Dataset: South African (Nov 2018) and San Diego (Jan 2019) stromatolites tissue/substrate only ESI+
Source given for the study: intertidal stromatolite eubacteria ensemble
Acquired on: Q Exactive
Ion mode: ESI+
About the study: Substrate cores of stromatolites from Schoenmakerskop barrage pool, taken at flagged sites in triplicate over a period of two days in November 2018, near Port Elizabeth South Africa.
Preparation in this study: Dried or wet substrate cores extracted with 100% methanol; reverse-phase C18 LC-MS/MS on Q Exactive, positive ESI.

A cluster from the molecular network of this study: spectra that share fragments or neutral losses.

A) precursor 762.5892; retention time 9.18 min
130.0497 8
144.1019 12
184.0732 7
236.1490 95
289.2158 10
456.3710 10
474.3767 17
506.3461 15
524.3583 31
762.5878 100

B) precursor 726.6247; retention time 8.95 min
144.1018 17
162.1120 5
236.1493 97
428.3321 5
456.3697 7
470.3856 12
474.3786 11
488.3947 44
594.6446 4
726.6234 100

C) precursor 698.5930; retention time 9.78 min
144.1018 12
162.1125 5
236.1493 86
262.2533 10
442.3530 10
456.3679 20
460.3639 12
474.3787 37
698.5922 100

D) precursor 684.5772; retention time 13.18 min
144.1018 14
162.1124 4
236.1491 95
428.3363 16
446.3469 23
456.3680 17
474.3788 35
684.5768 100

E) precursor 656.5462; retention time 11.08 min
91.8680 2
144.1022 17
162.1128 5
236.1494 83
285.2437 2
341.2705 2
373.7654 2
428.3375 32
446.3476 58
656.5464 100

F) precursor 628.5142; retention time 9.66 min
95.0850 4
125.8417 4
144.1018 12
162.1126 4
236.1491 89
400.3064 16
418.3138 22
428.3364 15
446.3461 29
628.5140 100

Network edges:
D = F +C4H8 (56.0630)
C = D +CH2 (14.0158)
B = D +C3H6 (42.0475)
A = D +C5H2O (78.0120)
D = E +C2H4 (28.0310)

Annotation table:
F: Lipid: DGTS 26:0 (C36H69NO7, [M+H]+).
D: DGTS 30:0, C40H77NO7, [M+H]+; DGTS or DGTA betaine lipid by its class-specific fragments. Only the total of carbons and double bonds is known.
C: Fragments are those of a DGTS or DGTA betaine lipid. Mass fits DGTS 31:0, C41H79NO7, as [M+H]+.
B: Fragments are those of a DGTS or DGTA betaine lipid. Mass fits DGTS 33:0, C43H83NO7, as [M+H]+.
A: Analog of DGTS 32:4; mass difference +58.0419, +C3H6O. Ion C45H80NO8+, neutral C45H79NO8. Treat the relationship as a lead only.
E: Level 3: DGTS 28:0 | C38H73NO7 | [M+H]+.
